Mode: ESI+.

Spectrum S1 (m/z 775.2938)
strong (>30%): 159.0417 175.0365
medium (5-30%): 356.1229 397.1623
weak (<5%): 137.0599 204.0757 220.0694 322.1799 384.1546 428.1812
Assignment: No annotation. RT = 3.8 min

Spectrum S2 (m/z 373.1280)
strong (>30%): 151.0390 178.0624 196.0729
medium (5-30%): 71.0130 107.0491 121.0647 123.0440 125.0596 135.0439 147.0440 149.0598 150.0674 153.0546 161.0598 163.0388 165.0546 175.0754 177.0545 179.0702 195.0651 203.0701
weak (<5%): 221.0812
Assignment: The ion is C20H21O7+. RT = 3.8 min.
Peak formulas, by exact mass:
  71.0130 C3H3O2+
  107.0491 C7H7O+
  121.0647 C8H9O+
  123.0440 C7H7O2+
  125.0596 C7H9O2+
  135.0439 C8H7O2+
  147.0440 C9H7O2+
  149.0598 C9H9O2+
  151.0390 C8H7O3+
  153.0546 C8H9O3+
  161.0598 C10H9O2+
  163.0388 C9H7O3+
  165.0546 C9H9O3+
  175.0754 C11H11O2+
  177.0545 C10H9O3+
  178.0624 C10H10O3+•
  179.0702 C10H11O3+
  195.0651 C10H11O4+
  196.0729 C10H12O4+•
  203.0701 C12H11O3+
  221.0812 C12H13O4+

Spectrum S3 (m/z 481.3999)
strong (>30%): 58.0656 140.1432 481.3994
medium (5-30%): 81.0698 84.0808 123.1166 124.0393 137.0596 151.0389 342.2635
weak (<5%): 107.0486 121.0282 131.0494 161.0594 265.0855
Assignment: [M+H]+ of C28H52N2O4. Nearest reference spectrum Bis(2,2,6,6-tetramethyl-4-piperidyl)sebacate, CC1(C)CC(OC(=O)CCCCCCCCC(=O)OC2CC(C)(C)NC(C)(C)C2)CC(C)(C)N1; the fit is partial, so an isomer is as likely. Compound class: Fatty Acyls. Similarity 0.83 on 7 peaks. RT = 3.9 min.
Peak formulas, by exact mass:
  58.0656 C3H8N+
  81.0698 C6H9+
  84.0808 C5H10N+
  123.1166 C9H15+
  140.1432 C9H18N+
  342.2635 C19H36NO4+
  481.3994 C28H53N2O4+ precursor

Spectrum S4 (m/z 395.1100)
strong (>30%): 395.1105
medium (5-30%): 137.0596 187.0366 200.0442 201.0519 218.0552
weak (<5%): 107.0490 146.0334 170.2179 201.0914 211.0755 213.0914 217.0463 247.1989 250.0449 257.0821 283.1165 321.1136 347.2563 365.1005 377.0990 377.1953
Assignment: C20H20NaO7+; most likely C20H20O7 as [M+Na]+. No structure assigned. RT = 3.8 min.
Peak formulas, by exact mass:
  107.0490 C7H7O+
  137.0596 C8H9O2+
  187.0366 C9H8NaO3+
  200.0442 C10H9NaO3+•
  201.0519 C10H10NaO3+
  201.0914 C13H13O2+
  211.0755 C14H11O2+
  213.0914 C14H13O2+
  217.0463 C10H10NaO4+
  218.0552 C10H11NaO4+•
  365.1005 C19H18NaO6+
  377.0990 C20H18NaO6+
  395.1105 C20H20NaO7+ precursor

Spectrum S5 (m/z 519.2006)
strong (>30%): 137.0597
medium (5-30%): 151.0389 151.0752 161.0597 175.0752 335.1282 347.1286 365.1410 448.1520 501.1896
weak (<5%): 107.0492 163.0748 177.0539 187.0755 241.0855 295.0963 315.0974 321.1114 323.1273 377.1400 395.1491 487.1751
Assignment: The ion is C30H31O8+. RT = 3.9 min.
Peak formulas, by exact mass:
  107.0492 C7H7O+
  137.0597 C8H9O2+
  151.0389 C8H7O3+
  151.0752 C9H11O2+
  161.0597 C10H9O2+
  175.0752 C11H11O2+
  177.0539 C10H9O3+
  187.0755 C12H11O2+
  241.0855 C15H13O3+
  335.1282 C21H19O4+
  347.1286 C22H19O4+
  448.1520 C26H24O7+•
  501.1896 C30H29O7+

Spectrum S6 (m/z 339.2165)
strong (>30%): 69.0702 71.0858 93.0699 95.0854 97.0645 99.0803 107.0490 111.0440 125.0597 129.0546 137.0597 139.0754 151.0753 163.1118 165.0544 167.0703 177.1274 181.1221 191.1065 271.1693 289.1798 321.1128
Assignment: The ion is C19H31O5+. RT = 3.9 min.
Peak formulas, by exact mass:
  69.0702 C5H9+
  71.0858 C5H11+
  93.0699 C7H9+
  95.0854 C7H11+
  97.0645 C6H9O+
  99.0803 C6H11O+
  107.0490 C7H7O+
  111.0440 C6H7O2+
  125.0597 C7H9O2+
  129.0546 C6H9O3+
  137.0597 C8H9O2+
  139.0754 C8H11O2+
  151.0753 C9H11O2+
  163.1118 C11H15O+
  165.0544 C9H9O3+
  167.0703 C9H11O3+
  177.1274 C12H17O+
  181.1221 C11H17O2+
  191.1065 C12H15O2+
  271.1693 C18H23O2+
  289.1798 C18H25O3+

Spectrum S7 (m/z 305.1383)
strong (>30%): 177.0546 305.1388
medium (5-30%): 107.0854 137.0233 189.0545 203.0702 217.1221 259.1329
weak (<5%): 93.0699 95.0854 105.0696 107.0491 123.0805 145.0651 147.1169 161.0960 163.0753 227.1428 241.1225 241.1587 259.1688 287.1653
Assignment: The ion is C17H21O5+. Likely class: Prenol lipids. RT = 3.8 min.
Peak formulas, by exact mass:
  107.0854 C8H11+
  137.0233 C7H5O3+
  163.0753 C10H11O2+
  177.0546 C10H9O3+
  189.0545 C11H9O3+
  203.0702 C12H11O3+
  217.1221 C14H17O2+
  259.1329 C16H19O3+
  305.1388 C17H21O5+ precursor

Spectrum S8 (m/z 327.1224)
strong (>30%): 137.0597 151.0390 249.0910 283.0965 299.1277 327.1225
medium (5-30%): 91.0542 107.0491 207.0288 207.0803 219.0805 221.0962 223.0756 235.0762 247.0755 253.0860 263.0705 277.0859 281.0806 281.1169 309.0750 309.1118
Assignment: The ion is C19H19O5+. RT = 3.8 min.
Peak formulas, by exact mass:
  91.0542 C7H7+
  107.0491 C7H7O+
  137.0597 C8H9O2+
  151.0390 C8H7O3+
  207.0288 C10H7O5+
  207.0803 C15H11O+
  219.0805 C16H11O+
  221.0962 C16H13O+
  223.0756 C15H11O2+
  235.0762 C16H11O2+
  247.0755 C17H11O2+
  249.0910 C17H13O2+
  253.0860 C16H13O3+
  263.0705 C17H11O3+
  277.0859 C18H13O3+
  281.0806 C17H13O4+
  281.1169 C18H17O3+
  283.0965 C17H15O4+
  299.1277 C18H19O4+
  309.1118 C19H17O4+
  327.1225 C19H19O5+ precursor

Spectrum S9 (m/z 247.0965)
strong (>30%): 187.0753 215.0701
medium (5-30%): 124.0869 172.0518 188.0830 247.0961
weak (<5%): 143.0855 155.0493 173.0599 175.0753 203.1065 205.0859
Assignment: The ion is C14H15O4+. RT = 3.8 min.
Peak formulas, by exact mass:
  143.0855 C11H11+
  175.0753 C11H11O2+
  187.0753 C12H11O2+
  188.0830 C12H12O2+•
  215.0701 C13H11O3+
  247.0961 C14H15O4+ precursor

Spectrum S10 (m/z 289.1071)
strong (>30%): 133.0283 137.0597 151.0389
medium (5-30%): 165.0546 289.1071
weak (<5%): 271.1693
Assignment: C16H17O5+; most likely C16H16O5 as [M+H]+. No structure assigned. Likely class: Stilbenes. RT = 3.8 min.
Possible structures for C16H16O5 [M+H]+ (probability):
  16% 1,2-bis(4-hydroxy-3-methoxyphenyl)ethanone, COc1cc(CC(=O)c2ccc(O)c(OC)c2)ccc1O
  3% COc1ccc(C(=O)Cc2ccc(O)c(OC)c2)c(O)c1
  81% not listed
Peak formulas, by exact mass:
  133.0283 C8H5O2+
  137.0597 C8H9O2+
  151.0389 C8H7O3+
  165.0546 C9H9O3+
  289.1071 C16H17O5+ precursor

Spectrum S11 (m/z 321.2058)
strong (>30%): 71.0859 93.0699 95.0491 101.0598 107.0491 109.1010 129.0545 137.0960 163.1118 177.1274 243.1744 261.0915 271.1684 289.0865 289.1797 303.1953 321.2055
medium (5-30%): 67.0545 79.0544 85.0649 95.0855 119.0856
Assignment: The ion is C19H29O4+. RT = 3.9 min.
Peak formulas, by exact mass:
  67.0545 C5H7+
  71.0859 C5H11+
  79.0544 C6H7+
  85.0649 C5H9O+
  93.0699 C7H9+
  95.0491 C6H7O+
  95.0855 C7H11+
  101.0598 C5H9O2+
  107.0491 C7H7O+
  109.1010 C8H13+
  119.0856 C9H11+
  129.0545 C6H9O3+
  137.0960 C9H13O+
  163.1118 C11H15O+
  177.1274 C12H17O+
  243.1744 C17H23O+
  271.1684 C18H23O2+
  289.1797 C18H25O3+
  303.1953 C19H27O3+
  321.2055 C19H29O4+ precursor

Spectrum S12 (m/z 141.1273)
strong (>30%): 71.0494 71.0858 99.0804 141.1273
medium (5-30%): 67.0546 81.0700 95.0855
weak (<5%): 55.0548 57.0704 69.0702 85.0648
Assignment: C9H17O+; most likely C9H16O as [M+H]+. No structure assigned. RT = 3.9 min.
Peak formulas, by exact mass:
  67.0546 C5H7+
  71.0494 C4H7O+
  71.0858 C5H11+
  81.0700 C6H9+
  95.0855 C7H11+
  99.0804 C6H11O+
  141.1273 C9H17O+ precursor

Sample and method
Source given for the study: environmental samples
Acquired on: Q Exactive
Method: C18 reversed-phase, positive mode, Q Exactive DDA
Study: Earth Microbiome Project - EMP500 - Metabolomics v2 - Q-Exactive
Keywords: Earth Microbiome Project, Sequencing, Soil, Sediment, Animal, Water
